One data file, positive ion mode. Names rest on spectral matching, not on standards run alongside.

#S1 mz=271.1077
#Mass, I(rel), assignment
180.0807, 999, C13H10N+ loss of C2H5NO3
210.0913, 564, C14H12NO+ loss of CH3NO2
254.0811, 289, C15H12NO3+ loss of NH3
182.0964, 219, C13H12N+ loss of C2H3NO3
208.0758, 46, C14H10NO+ loss of CH5NO2
181.0879, 29, 
253.0975, 21, C15H13N2O2+ loss of H2O
-> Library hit: 10,11-Dihydro-10,11-dihydroxycarbamazepine; C15H14N2O3; [M+H]+; NC(=O)N1c2ccccc2C(O)C(O)c2ccccc21. Isomers are not excluded. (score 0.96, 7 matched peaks). Retention 4.1 min.

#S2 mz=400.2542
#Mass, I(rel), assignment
103.0394, 999, C4H7O3+
127.0755, 476, C7H11O2+
59.0498, 269, C3H7O+
87.0446, 177, C4H7O2+
89.0602, 143, C4H9O2+
74.0970, 115, 
133.0859, 65, C6H13O3+
163.0968, 59, C7H15O4+
147.0650, 43, C6H11O4+
175.0963, 40, C8H15O4+
131.0701, 38, 
83.0495, 34, 
55.0548, 32, 
103.0755, 32, 
77.0599, 32, 
117.0545, 30, 
117.0911, 28, 
191.0909, 27, 
101.0601, 26, 
119.0701, 25, 
57.0342, 24, 
145.0868, 22, 
347.1461, 22, 
365.1582, 21, 
222.8319, 20, 
107.0706, 18, 
319.1530, 16, 
400.2563, 16, C17H38NO9+ (precursor)
-> C17H38NO9+; most likely C17H34O9 as [M+NH4]+. No structure assigned. Class: Carboxylic acids and derivatives. Retention 4.1 min.

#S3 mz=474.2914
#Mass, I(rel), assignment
89.0602, 999, C4H9O2+
103.0394, 617, C4H7O3+
133.0860, 416, C6H13O3+
87.0446, 359, C4H7O2+
113.0600, 253, C6H9O2+
74.0971, 231, 
177.1125, 122, C8H17O4+
131.0705, 79, C6H11O3+
147.0655, 75, C6H11O4+
59.0499, 57, C3H7O+
73.0288, 52, C3H5O2+
69.0341, 42, C4H5O+
162.0911, 37, 
71.0498, 37, 
262.2591, 33, 
-> Composition C20H44NO11+; not identified further. Retention 4.1 min.

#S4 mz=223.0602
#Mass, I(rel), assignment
223.0600, 999, C11H11O5+ (precursor)
190.0258, 182, C10H6O4+•
208.0367, 160, C10H8O5+•
163.0389, 117, C9H7O3+ loss of C2H4O2
107.0494, 84, C7H7O+
162.0315, 69, C9H6O3+•
163.1114, 54, 
207.0287, 51, C10H7O5+ loss of CH4
159.1172, 38, 
205.0626, 36, 
135.0804, 34, C9H11O+ loss of C2O4
107.0859, 34, C8H11+
177.1277, 34, 
123.0808, 30, C8H11O+ loss of C3O4
149.0959, 30, 
179.0336, 30, C9H7O4+ loss of C2H4O
163.0750, 28, 
205.1222, 28, 
109.0649, 27, C7H9O+
195.0648, 26, C10H11O4+ loss of CO
121.0649, 26, C8H9O+
145.1012, 24, 
135.0429, 23, 
95.0858, 23, 
177.0902, 22, 
69.0340, 22, C4H5O+
99.0443, 22, C5H7O2+
95.0495, 22, C6H7O+
-> C11H11O5+; most likely C11H10O5 as [M+H]+. No structure assigned. Retention 4.1 min.
Structure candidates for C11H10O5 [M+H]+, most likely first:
- Fraxidin, COc1cc2ccc(=O)oc2c(O)c1OC, p=6%
- Isofraxidin, COc1cc2ccc(=O)oc2c(OC)c1O, p=5%
- 6-hydroxy-7,8-dimethoxycoumarin, COc1c(O)cc2ccc(=O)oc2c1OC, p=3%
- other, p=86%

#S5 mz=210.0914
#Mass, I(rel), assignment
210.0913, 999, C14H12NO+ (precursor)
182.0965, 344, C13H12N+ loss of CO
180.0807, 141, C13H10N+ loss of CH2O
124.0758, 55, 
181.0885, 45, C13H11N+•
192.1028, 19, 
164.1072, 16, 
167.0729, 11, 
101.8544, 7, 
193.0956, 7, 
193.0538, 6, 
-> Composition C14H12NO+; not identified further. Possibly formed in the source. Retention 4.1 min.

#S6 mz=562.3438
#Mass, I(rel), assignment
89.0602, 999, C4H9O2+
87.0445, 454, C4H7O2+
133.0861, 435, C6H13O3+
113.0598, 250, C6H9O2+
74.0970, 100, 
177.1119, 87, C8H17O4+
73.0291, 52, C3H5O2+
131.0704, 52, C6H11O3+
77.8859, 52, 
73.0656, 45, C4H9O+
99.0434, 39, 
91.9922, 36, 
508.2445, 34, 
-> C24H52NO13+; most likely C24H48O13 as [M+NH4]+. No structure assigned. Retention 4.1 min.
Structure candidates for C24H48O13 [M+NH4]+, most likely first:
- COC(=O)CCOCCOCCOCCOCCOCCOCCOCCOCCOCCOCCO, p=40%
- O=C(O)CCCOCCOCCOCCOCCOCCOCCOCCOCCOCCOCCO (in silico), p=4%
- other, p=56%

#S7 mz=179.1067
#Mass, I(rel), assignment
179.1064, 999, C11H15O2+ (precursor)
133.1013, 637, C10H13+ loss of CH2O2
161.0957, 313, C11H13O+ loss of H2O
107.0859, 302, C8H11+ loss of C3H4O2
105.0703, 269, C8H9+ loss of C3H6O2
91.0546, 210, C7H7+ loss of C4H8O2
95.0497, 187, C6H7O+ loss of C5H8O
137.0963, 167, C9H13O+ loss of C2H2O
93.0704, 164, C7H9+ loss of C4H6O2
119.0859, 150, C9H11+ loss of C2H4O2
122.0363, 143, C7H6O2+•
151.1114, 132, C10H15O+ loss of CO
121.0650, 124, C8H9O+ loss of C3H6O
137.0596, 114, C8H9O2+ loss of C3H6
109.0651, 113, C7H9O+ loss of C4H6O
107.0493, 102, C7H7O+ loss of C4H8O
123.0802, 90, C8H11O+ loss of C3H4O
133.0647, 83, C9H9O+ loss of C2H6O
109.1016, 81, C8H13+ loss of C3H2O2
123.0442, 81, C7H7O2+ loss of C4H8
161.0593, 79, 
81.0702, 79, C6H9+ loss of C5H6O2
119.0491, 78, C8H7O+ loss of C3H8O
151.0753, 74, C9H11O2+ loss of C2H4
79.0545, 68, C6H7+
121.1015, 61, C9H13+ loss of C2H2O2
95.0857, 60, C7H11+ loss of C4H4O2
147.0439, 52, 
-> Composition C11H15O2+; not identified further. Retention 4.2 min.

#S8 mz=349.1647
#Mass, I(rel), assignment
89.0602, 999, C4H9O2+
133.0860, 353, C6H13O3+
73.0290, 276, C3H5O2+
80.0550, 188, 
102.0679, 123, 
87.0446, 105, C4H7O2+
58.0421, 88, 
124.0809, 75, 
177.1117, 68, C8H17O4+
90.0637, 55, 
349.1675, 42, C19H25O6+ (precursor)
73.0654, 36, 
243.1389, 31, 
111.0730, 26, 
285.0709, 26, 
331.1563, 26, 
135.0809, 25, 
71.0496, 25, 
109.0650, 24, 
134.0896, 22, 
107.0861, 22, 
225.1279, 21, 
199.1128, 21, 
285.1497, 20, 
161.0966, 20, 
173.0970, 20, 
313.1434, 20, 
159.0812, 19, 
-> C19H25O6+; most likely C19H24O6 as [M+H]+. No structure assigned. Retention 4.2 min.

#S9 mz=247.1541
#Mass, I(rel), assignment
141.0910, 999, C8H13O2+
69.0705, 165, C5H9+
97.0652, 131, C6H9O+
113.0600, 105, C6H9O2+
201.1274, 92, 
126.0915, 80, 
187.1120, 74, 
145.1014, 68, C11H13+
159.1169, 66, 
173.0962, 60, 
105.0335, 53, C7H5O+
201.0912, 52, 
89.0601, 52, C4H9O2+
159.0800, 46, C11H11O+ loss of CH12O4
173.1324, 45, 
87.0443, 43, C4H7O2+
125.1072, 41, 
189.0540, 41, 
229.1223, 39, 
157.1001, 35, 
219.1386, 34, 
175.0871, 32, 
119.0858, 32, 
93.0705, 32, 
131.0854, 31, 
147.0813, 31, 
133.1013, 30, 
91.0547, 29, 
-> C12H23O5+; most likely C12H22O5 as [M+H]+. No structure assigned. Retention 4.2 min.
Structure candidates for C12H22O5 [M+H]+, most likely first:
- 2-[2-(2-hydroxyethoxy)ethoxy]ethyl cyclopentanecarboxylate, O=C(OCCOCCOCCO)C1CCCC1, p=13%
- other, p=87%

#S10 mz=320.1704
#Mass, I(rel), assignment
157.0496, 999, C7H9O4+
128.0345, 412, C5H6NO3+
200.0919, 353, C9H14NO4+
182.0812, 255, 
219.2445, 241, 
90.0919, 179, C4H12NO+
302.1391, 157, 
133.0493, 136, C5H9O4+
72.0813, 124, C4H10N+
74.0971, 116, C4H12N+
173.0958, 84, C12H13O+
55.0549, 81, C4H7+
139.0021, 69, 
99.0444, 68, C5H7O2+
218.1212, 66, 
183.1148, 63, 
184.0604, 62, 
217.1228, 62, 
311.2250, 62, 
129.0188, 61, C5H5O4+
107.0857, 60, C8H11+
187.0744, 59, 
114.0921, 58, C6H12NO+
195.0883, 57, 
74.0632, 57, 
93.0699, 53, C7H9+
310.2797, 52, 
-> C14H26NO7+; most likely C14H25NO7 as [M+H]+. No structure assigned. Retention 4.2 min.

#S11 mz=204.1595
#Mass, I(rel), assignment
204.1593, 999, C10H22NO3+ (precursor)
144.1019, 536, C7H14NO2+ loss of C3H8O
148.0968, 337, C6H14NO3+ loss of C4H8
102.0917, 333, C5H12NO+
60.0451, 263, C2H6NO+
142.1591, 237, C9H20N+ loss of CH2O3
57.0706, 189, C4H9+
88.0398, 175, C3H6NO2+
84.0813, 146, C5H10N+
102.0553, 93, C4H8NO2+
130.0865, 41, C6H12NO2+ loss of C4H10O
72.0814, 35, C4H10N+
56.0501, 29, C3H6N+
121.0649, 24, 
74.0605, 24, C3H8NO+
186.1487, 21, 
86.0968, 20, 
146.0597, 20, 
186.0551, 18, 
58.0294, 15, 
100.1127, 12, 
55.0550, 10, 
186.0932, 9, 
51.0387, 9, 
176.1060, 8, 
131.0935, 8, 
86.0237, 7, 
122.9802, 7, 
-> Composition C10H22NO3+; not identified further. Class: Carboxylic acids and derivatives. Retention 4.2 min.

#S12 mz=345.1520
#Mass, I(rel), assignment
345.1510, 999, C14H26NaO8+ (precursor)
273.1307, 839, C11H22NaO6+ loss of C3H4O2
177.0886, 101, C9H14NaO2+
313.1620, 58, 
287.1465, 52, C12H24NaO6+ loss of C2H2O2
207.0979, 38, 
163.0733, 30, 
211.1108, 26, 
121.0646, 25, 
157.1006, 21, 
299.1287, 21, 
159.0806, 21, 
289.1544, 20, 
107.0855, 20, 
109.0646, 20, 
133.1005, 20, 
105.0702, 19, 
239.1437, 19, 
189.0915, 19, 
215.1254, 19, 
281.1546, 18, 
229.1222, 18, 
74.0968, 17, 
185.0949, 16, 
199.1118, 16, 
119.0856, 16, 
267.1375, 16, 
79.0547, 16, 
-> C14H26NaO8+; most likely C14H26O8 as [M+Na]+. No structure assigned. This ion alone may not settle the call. Retention 4.2 min.

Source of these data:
Source given for the study: environmental samples
MS platform: Q Exactive HF
Preparation in this study: Solid phase extraction of river water on C18, HLB or PPL cartridges; analysis by LC-MS/MS on a Q Exactive HF.
Material: river water dissolved organic matter
Extract: PPL solid phase extraction
Project: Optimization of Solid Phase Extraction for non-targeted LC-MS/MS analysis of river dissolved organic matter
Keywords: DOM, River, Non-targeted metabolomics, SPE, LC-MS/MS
